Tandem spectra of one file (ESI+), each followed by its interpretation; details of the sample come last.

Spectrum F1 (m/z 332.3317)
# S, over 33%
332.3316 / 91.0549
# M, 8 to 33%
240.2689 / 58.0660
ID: [M]+ of C23H42N: Benzyl-dimethyl-tetradecylammonium, CCCCCCCCCCCCCC[N+](C)(C)Cc1ccccc1, or an isomer much like it. It comes off at 20.0 min.
Ranked candidates for C23H42N [M]+: 97% Benzyl-dimethyl-tetradecylammonium, CCCCCCCCCCCCCC[N+](C)(C)Cc1ccccc1; 3% something else
Annotated peaks: 58.0660 C3H8N+; 91.0549 C7H7+; 240.2689 C16H34N+ loss of C7H8; 332.3316 precursor

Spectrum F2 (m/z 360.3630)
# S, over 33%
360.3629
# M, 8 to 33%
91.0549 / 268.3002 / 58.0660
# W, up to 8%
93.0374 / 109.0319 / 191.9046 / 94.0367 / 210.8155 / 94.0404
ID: [M]+ of C25H46N: Cetalkonium, CCCCCCCCCCCCCCCC[N+](C)(C)Cc1ccccc1, or an isomer much like it. It comes off at 20.3 min.
Ranked candidates for C25H46N [M]+: 95% Cetalkonium, CCCCCCCCCCCCCCCC[N+](C)(C)Cc1ccccc1; 5% something else
Annotated peaks: 58.0660 C3H8N+; 91.0549 C7H7+; 268.3002 C18H38N+ loss of C7H8; 360.3629 precursor

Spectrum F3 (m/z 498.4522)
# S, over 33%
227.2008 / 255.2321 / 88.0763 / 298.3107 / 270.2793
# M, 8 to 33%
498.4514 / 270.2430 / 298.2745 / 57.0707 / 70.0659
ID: Ion formula C30H60NO4+; adduct and structure open. Likely class: Fatty Acyls. It comes off at 20.0 min.
Annotated peaks: 57.0707 C4H9+; 70.0659 C4H8N+; 88.0763 C4H10NO+; 227.2008 C14H27O2+; 255.2321 C16H31O2+; 270.2430 C16H32NO2+; 270.2793 C17H36NO+; 298.2745 C18H36NO2+; 298.3107 C19H40NO+; 498.4514 precursor

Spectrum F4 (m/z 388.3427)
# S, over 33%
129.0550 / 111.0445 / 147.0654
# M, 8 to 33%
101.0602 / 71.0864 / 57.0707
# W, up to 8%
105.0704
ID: C22H42O4, seen as [M+NH4]+; assigned to Di(2-ethylhexyl) adipate, CCCCC(CC)COC(=O)CCCCC(=O)OCC(CC)CCCC. It comes off at 20.0 min.
Ranked candidates for C22H42O4 [M+NH4]+: 92% Di(2-ethylhexyl) adipate, CCCCC(CC)COC(=O)CCCCC(=O)OCC(CC)CCCC; 8% something else
Annotated peaks: 57.0707 C4H9+ (piece *CCCC); 71.0864 C5H11+; 101.0602 C5H9O2+; 105.0704 C8H9+; 111.0445 C6H7O2+; 129.0550 C6H9O3+; 147.0654 C6H11O4+

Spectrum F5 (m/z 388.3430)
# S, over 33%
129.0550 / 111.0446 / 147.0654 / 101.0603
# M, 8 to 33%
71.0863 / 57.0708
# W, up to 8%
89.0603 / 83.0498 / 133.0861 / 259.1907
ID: Ion formula C22H46NO4+; adduct and structure open. It comes off at 19.6 min.
Annotated peaks: 57.0708 C4H9+; 71.0863 C5H11+; 101.0603 C5H9O2+; 111.0446 C6H7O2+; 129.0550 C6H9O3+; 147.0654 C6H11O4+

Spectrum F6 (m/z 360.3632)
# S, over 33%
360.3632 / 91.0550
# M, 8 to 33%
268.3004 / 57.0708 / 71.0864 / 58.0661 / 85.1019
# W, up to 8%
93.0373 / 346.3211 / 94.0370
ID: [M]+ of C25H46N: Cetalkonium, CCCCCCCCCCCCCCCC[N+](C)(C)Cc1ccccc1, or an isomer much like it. Likely class: Benzene and substituted derivatives. It comes off at 19.3 min.
Ranked candidates for C25H46N [M]+: 90% Cetalkonium, CCCCCCCCCCCCCCCC[N+](C)(C)Cc1ccccc1; 10% something else
Annotated peaks: 57.0708 C4H9+; 58.0661 C3H8N+; 71.0864 C5H11+; 85.1019 C6H13+; 91.0550 C7H7+; 268.3004 C18H38N+ loss of C7H8; 360.3632 precursor

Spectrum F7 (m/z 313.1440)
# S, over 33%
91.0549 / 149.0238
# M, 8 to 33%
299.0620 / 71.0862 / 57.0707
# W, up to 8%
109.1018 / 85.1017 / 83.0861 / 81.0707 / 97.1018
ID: [M+H]+ of C19H20O4: Benzyl butyl phthalate, CCCCOC(=O)c1ccccc1C(=O)OCc1ccccc1, or an isomer much like it. It comes off at 20.2 min.
Ranked candidates for C19H20O4 [M+H]+: 44% Benzyl butyl phthalate, CCCCOC(=O)c1ccccc1C(=O)OCc1ccccc1; 56% something else
Annotated peaks: 57.0707 C4H9+; 71.0862 C5H11+; 81.0707 C6H9+; 83.0861 C6H11+; 85.1017 C6H13+; 91.0549 C7H7+; 97.1018 C7H13+; 109.1018 C8H13+; 149.0238 C8H5O3+ loss of C11H16O

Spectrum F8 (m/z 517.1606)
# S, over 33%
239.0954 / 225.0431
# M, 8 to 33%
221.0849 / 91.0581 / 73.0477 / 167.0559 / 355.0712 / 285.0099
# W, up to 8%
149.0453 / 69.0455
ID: Not annotated. It comes off at 19.9 min.

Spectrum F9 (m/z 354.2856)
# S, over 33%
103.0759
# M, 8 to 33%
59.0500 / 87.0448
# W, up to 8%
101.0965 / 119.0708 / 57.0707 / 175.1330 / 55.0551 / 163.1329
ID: C17H40NO6+; most likely C17H36O6 as [M+NH4]+. No structure assigned. It comes off at 19.9 min.
Ranked candidates for C17H36O6 [M+NH4]+: 25% CCCCOCCOCCOCOCCOCCOCCCC; 75% something else
Annotated peaks: 59.0500 C3H7O+; 87.0448 C4H7O2+; 101.0965 C6H13O+; 103.0759 C5H11O2+; 119.0708 C5H11O3+

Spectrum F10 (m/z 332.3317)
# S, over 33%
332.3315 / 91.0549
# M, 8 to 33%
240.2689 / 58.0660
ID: [M]+ of C23H42N: Benzyl-dimethyl-tetradecylammonium, CCCCCCCCCCCCCC[N+](C)(C)Cc1ccccc1, or an isomer much like it. It comes off at 19.7 min.
Ranked candidates for C23H42N [M]+: 97% Benzyl-dimethyl-tetradecylammonium, CCCCCCCCCCCCCC[N+](C)(C)Cc1ccccc1; 3% something else
Annotated peaks: 58.0660 C3H8N+; 91.0549 C7H7+; 240.2689 C16H34N+ loss of C7H8; 332.3315 precursor

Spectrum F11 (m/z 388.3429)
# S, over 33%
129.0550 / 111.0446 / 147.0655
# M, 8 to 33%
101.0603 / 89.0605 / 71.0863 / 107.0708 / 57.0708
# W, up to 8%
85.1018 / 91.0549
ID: C22H42O4, seen as [M+NH4]+; assigned to Di(2-ethylhexyl) adipate, CCCCC(CC)COC(=O)CCCCC(=O)OCC(CC)CCCC. Likely class: Fatty Acyls. It comes off at 19.3 min.
Ranked candidates for C22H42O4 [M+NH4]+: 91% Di(2-ethylhexyl) adipate, CCCCC(CC)COC(=O)CCCCC(=O)OCC(CC)CCCC; 9% something else
Annotated peaks: 57.0708 C4H9+ (piece *CCCC); 71.0863 C5H11+; 85.1018 C6H13+; 91.0549 C7H7+; 101.0603 C5H9O2+; 107.0708 C4H11O3+; 111.0446 C6H7O2+; 129.0550 C6H9O3+; 147.0655 C6H11O4+

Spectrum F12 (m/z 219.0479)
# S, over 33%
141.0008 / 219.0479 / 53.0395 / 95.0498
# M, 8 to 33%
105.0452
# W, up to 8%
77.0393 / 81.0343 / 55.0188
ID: C12H11O2S+; most likely C12H10O2S as [M+H]+. No structure assigned. It comes off at 19.6 min.
Ranked candidates for C12H10O2S [M+H]+: 45% Diphenylsulfone, O=S(=O)(c1ccccc1)c1ccccc1; 55% something else
Annotated peaks: 53.0395 C4H5+ loss of C8H6O2S; 77.0393 C6H5+ loss of C6H6O2S; 95.0498 C6H7O+ loss of C6H4OS; 141.0008 C6H5O2S+ loss of C6H6; 219.0479 precursor

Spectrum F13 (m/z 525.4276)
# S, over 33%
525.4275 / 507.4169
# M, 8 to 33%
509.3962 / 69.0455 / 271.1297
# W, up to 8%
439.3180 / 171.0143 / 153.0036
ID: C30H57N2O5+ fits the precursor and fragments; [M+H]+ of C30H56N2O5. Structure not assigned. It comes off at 20.1 min.
Annotated peaks: 69.0455 C3H5N2+; 271.1297 C12H19N2O5+; 439.3180 C24H43N2O5+ loss of C6H14; 507.4169 C30H55N2O4+ loss of H2O; 509.3962 C29H53N2O5+ loss of CH4; 525.4275 precursor

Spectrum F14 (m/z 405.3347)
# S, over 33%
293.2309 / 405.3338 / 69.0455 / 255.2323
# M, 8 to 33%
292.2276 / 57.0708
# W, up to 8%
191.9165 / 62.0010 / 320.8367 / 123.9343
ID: Not annotated. It comes off at 20.3 min.

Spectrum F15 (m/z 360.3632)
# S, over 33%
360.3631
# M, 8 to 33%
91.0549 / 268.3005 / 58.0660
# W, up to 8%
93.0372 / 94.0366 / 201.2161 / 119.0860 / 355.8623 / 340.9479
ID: [M]+ of C25H46N: Cetalkonium, CCCCCCCCCCCCCCCC[N+](C)(C)Cc1ccccc1, or an isomer much like it. It comes off at 19.7 min.
Ranked candidates for C25H46N [M]+: 95% Cetalkonium, CCCCCCCCCCCCCCCC[N+](C)(C)Cc1ccccc1; 5% something else
Annotated peaks: 58.0660 C3H8N+; 91.0549 C7H7+; 268.3005 C18H38N+ loss of C7H8; 360.3631 precursor

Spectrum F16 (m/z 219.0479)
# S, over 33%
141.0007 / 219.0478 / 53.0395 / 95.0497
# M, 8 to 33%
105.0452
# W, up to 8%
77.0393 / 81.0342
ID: C12H11O2S+; most likely C12H10O2S as [M+H]+. No structure assigned. It comes off at 20.0 min.
Ranked candidates for C12H10O2S [M+H]+: 45% Diphenylsulfone, O=S(=O)(c1ccccc1)c1ccccc1; 55% something else
Annotated peaks: 53.0395 C4H5+ loss of C8H6O2S; 77.0393 C6H5+ loss of C6H6O2S; 95.0497 C6H7O+ loss of C6H4OS; 141.0007 C6H5O2S+ loss of C6H6; 219.0478 precursor

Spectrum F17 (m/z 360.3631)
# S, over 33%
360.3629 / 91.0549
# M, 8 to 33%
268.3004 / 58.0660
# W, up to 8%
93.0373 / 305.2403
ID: [M]+ of C25H46N: Cetalkonium, CCCCCCCCCCCCCCCC[N+](C)(C)Cc1ccccc1, or an isomer much like it. It comes off at 20.0 min.
Ranked candidates for C25H46N [M]+: 96% Cetalkonium, CCCCCCCCCCCCCCCC[N+](C)(C)Cc1ccccc1; 4% something else
Annotated peaks: 58.0660 C3H8N+; 91.0549 C7H7+; 268.3004 C18H38N+ loss of C7H8; 360.3629 precursor

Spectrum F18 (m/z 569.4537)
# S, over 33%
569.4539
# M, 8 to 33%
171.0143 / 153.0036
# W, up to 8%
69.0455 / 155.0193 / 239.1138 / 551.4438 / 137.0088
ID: Not annotated. It comes off at 19.9 min.

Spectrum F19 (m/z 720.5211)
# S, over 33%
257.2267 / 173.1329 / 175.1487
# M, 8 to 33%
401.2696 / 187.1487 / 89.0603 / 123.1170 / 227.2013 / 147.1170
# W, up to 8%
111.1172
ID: C45H70NO6+; most likely C45H66O6 as [M+NH4]+. No structure assigned. It comes off at 19.8 min.
Annotated peaks: 111.1172 C8H15+; 123.1170 C9H15+; 147.1170 C11H15+; 173.1329 C13H17+; 175.1487 C13H19+; 187.1487 C14H19+; 227.2013 C14H27O2+; 257.2267 C19H29+; 401.2696 C25H37O4+

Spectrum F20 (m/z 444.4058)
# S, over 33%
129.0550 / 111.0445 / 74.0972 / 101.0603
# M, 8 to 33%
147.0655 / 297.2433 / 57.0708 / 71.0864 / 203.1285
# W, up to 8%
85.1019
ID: Ion formula C26H54NO4+; adduct and structure open. It comes off at 19.6 min.
Annotated peaks: 57.0708 C4H9+; 71.0864 C5H11+; 85.1019 C6H13+; 101.0603 C5H9O2+; 111.0445 C6H7O2+; 129.0550 C6H9O3+; 147.0655 C6H11O4+; 203.1285 C10H19O4+

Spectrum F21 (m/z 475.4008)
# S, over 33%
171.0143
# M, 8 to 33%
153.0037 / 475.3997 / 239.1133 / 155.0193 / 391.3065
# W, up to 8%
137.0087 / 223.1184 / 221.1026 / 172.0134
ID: Not annotated. It comes off at 20.1 min.

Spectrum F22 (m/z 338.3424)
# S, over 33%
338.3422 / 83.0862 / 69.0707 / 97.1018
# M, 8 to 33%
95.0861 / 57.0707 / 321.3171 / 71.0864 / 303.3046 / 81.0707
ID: C22H43NO, seen as [M+H]+: FA 22:1 amide. It comes off at 19.6 min.
Annotated peaks: 57.0707 C4H9+; 69.0707 C5H9+; 71.0864 C5H11+; 81.0707 C6H9+; 83.0862 C6H11+; 95.0861 C7H11+; 97.1018 C7H13+; 321.3171 C22H41O+ loss of NH3; 338.3422 precursor

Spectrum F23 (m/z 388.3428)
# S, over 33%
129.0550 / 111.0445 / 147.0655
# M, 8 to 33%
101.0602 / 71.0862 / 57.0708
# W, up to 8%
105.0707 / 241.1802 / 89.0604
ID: Ion formula C22H46NO4+; adduct and structure open. It comes off at 20.3 min.
Annotated peaks: 57.0708 C4H9+; 71.0862 C5H11+; 101.0602 C5H9O2+; 105.0707 C8H9+; 111.0445 C6H7O2+; 129.0550 C6H9O3+; 147.0655 C6H11O4+

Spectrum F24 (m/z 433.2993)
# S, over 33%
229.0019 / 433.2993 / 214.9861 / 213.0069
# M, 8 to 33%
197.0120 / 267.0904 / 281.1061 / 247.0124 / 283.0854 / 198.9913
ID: Unknown. It comes off at 19.4 min.

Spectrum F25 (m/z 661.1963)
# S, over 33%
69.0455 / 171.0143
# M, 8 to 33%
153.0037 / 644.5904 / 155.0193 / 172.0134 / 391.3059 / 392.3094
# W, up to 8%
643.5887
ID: Unassigned. It comes off at 19.9 min.

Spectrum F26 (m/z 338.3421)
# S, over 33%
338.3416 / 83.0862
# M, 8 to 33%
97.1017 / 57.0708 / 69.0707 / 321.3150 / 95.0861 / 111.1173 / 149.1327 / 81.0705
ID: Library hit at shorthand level: FA 22:1 amide | C22H43NO | [M+H]+. It comes off at 20.0 min.
Annotated peaks: 57.0708 C4H9+; 69.0707 C5H9+; 81.0705 C6H9+; 83.0862 C6H11+; 95.0861 C7H11+; 97.1017 C7H13+; 111.1173 C8H15+; 149.1327 C11H17+ loss of C11H27NO; 338.3416 precursor

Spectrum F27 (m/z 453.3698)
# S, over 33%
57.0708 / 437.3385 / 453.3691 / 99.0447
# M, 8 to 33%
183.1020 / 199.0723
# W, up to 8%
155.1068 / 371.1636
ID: Level 4: C26H48N2O4 | [M+H]+. It comes off at 19.3 min.
Annotated peaks: 57.0708 C4H9+; 99.0447 C5H7O2+; 155.1068 C9H15O2+; 183.1020 C10H15O3+; 199.0723 C8H11N2O4+; 437.3385 C25H45N2O4+ loss of CH4; 453.3691 precursor

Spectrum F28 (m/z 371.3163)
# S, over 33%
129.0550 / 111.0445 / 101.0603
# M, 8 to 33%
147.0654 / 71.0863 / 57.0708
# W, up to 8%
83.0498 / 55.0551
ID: Di(2-ethylhexyl) adipate, C22H42O4, [M+H]+, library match (level 2). SMILES CCCCC(CC)COC(=O)CCCCC(=O)OCC(CC)CCCC. It comes off at 19.8 min.
Annotated peaks: 55.0551 C4H7+; 57.0708 C4H9+ (piece *CCCC); 71.0863 C5H11+; 83.0498 C5H7O+; 101.0603 C5H9O2+; 111.0445 C6H7O2+; 129.0550 C6H9O3+; 147.0654 C6H11O4+

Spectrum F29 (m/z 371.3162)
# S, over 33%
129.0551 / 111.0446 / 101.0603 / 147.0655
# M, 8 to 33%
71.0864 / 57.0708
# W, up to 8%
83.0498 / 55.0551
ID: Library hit: Di(2-ethylhexyl) adipate; C22H42O4; [M+H]+; CCCCC(CC)COC(=O)CCCCC(=O)OCC(CC)CCCC. No standard was run, so an isomer is possible. It comes off at 19.5 min.
Annotated peaks: 55.0551 C4H7+; 57.0708 C4H9+ (piece *CCCC); 71.0864 C5H11+; 83.0498 C5H7O+; 101.0603 C5H9O2+; 111.0446 C6H7O2+; 129.0551 C6H9O3+; 147.0655 C6H11O4+

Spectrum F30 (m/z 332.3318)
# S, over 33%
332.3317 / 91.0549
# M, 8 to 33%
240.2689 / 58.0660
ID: [M]+ of C23H42N: Benzyl-dimethyl-tetradecylammonium, CCCCCCCCCCCCCC[N+](C)(C)Cc1ccccc1, or an isomer much like it. Likely class: Benzene and substituted derivatives. It comes off at 19.3 min.
Ranked candidates for C23H42N [M]+: 97% Benzyl-dimethyl-tetradecylammonium, CCCCCCCCCCCCCC[N+](C)(C)Cc1ccccc1; 3% something else
Annotated peaks: 58.0660 C3H8N+; 91.0549 C7H7+; 240.2689 C16H34N+ loss of C7H8; 332.3317 precursor

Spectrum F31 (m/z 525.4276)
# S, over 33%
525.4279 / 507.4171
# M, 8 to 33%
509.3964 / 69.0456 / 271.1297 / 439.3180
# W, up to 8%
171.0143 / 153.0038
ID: Level 4: C30H56N2O5 | [M+H]+. It comes off at 19.4 min.
Annotated peaks: 69.0456 C3H5N2+; 271.1297 C12H19N2O5+; 439.3180 C24H43N2O5+ loss of C6H14; 507.4171 C30H55N2O4+ loss of H2O; 509.3964 C29H53N2O5+ loss of CH4; 525.4279 precursor

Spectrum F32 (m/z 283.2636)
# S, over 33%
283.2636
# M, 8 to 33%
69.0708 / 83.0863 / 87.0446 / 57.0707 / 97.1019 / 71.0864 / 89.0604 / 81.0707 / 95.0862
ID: Ion formula C18H35O2+; adduct and structure open. It comes off at 19.8 min.
Annotated peaks: 57.0707 C4H9+; 69.0708 C5H9+; 71.0864 C5H11+; 81.0707 C6H9+; 83.0863 C6H11+; 87.0446 C4H7O2+ loss of C14H28; 95.0862 C7H11+ loss of C11H24O2; 97.1019 C7H13+ loss of C11H22O2; 283.2636 precursor

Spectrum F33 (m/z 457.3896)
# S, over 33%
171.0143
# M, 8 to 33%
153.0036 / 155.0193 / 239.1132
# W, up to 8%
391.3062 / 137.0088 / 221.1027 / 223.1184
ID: No annotation. It comes off at 20.2 min.

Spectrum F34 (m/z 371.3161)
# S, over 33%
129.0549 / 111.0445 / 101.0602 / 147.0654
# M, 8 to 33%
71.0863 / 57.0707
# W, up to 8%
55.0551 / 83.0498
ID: [M+H]+ of Di(2-ethylhexyl) adipate (C22H42O4); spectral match. CCCCC(CC)COC(=O)CCCCC(=O)OCC(CC)CCCC Regioisomers cannot be ruled out by MS2. It comes off at 20.2 min.
Annotated peaks: 55.0551 C4H7+; 57.0707 C4H9+ (piece *CCCC); 71.0863 C5H11+; 83.0498 C5H7O+; 101.0602 C5H9O2+; 111.0445 C6H7O2+; 129.0549 C6H9O3+; 147.0654 C6H11O4+

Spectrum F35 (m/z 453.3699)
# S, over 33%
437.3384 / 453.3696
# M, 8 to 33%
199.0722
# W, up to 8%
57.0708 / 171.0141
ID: Best formula C26H48N2O4 as [M+H]+; not identified further. It comes off at 19.9 min.
Annotated peaks: 57.0708 C4H9+; 199.0722 C8H11N2O4+; 437.3384 C25H45N2O4+ loss of CH4; 453.3696 precursor

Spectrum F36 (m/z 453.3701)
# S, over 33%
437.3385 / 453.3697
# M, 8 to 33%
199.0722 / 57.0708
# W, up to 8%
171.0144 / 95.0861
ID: Formula only (level 4): C26H48N2O4, [M+H]+. It comes off at 20.3 min.
Annotated peaks: 57.0708 C4H9+; 95.0861 C7H11+; 199.0722 C8H11N2O4+; 437.3385 C25H45N2O4+ loss of CH4; 453.3697 precursor

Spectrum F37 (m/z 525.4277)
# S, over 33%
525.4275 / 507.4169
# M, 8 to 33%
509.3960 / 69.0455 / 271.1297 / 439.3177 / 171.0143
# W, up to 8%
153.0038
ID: Formula C30H56N2O5 ([M+H]+), rings plus double bonds: 4. No structure assigned. It comes off at 19.7 min.
Annotated peaks: 69.0455 C3H5N2+; 271.1297 C12H19N2O5+; 439.3177 C24H43N2O5+ loss of C6H14; 507.4169 C30H55N2O4+ loss of H2O; 509.3960 C29H53N2O5+ loss of CH4; 525.4275 precursor

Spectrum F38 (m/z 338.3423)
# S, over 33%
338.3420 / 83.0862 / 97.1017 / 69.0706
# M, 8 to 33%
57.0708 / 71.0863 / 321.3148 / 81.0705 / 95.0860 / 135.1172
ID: [M+H]+ of FA 22:1 amide, C22H43NO; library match, given at the level the spectrum supports. It comes off at 20.3 min.
Annotated peaks: 57.0708 C4H9+; 69.0706 C5H9+; 71.0863 C5H11+; 81.0705 C6H9+; 83.0862 C6H11+; 95.0860 C7H11+; 97.1017 C7H13+; 135.1172 C10H15+; 338.3420 precursor

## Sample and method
Instrument: Q Exactive
This injection: run type: blank
Data set: Tiny Earth JGI strains Batch 1
MassIVE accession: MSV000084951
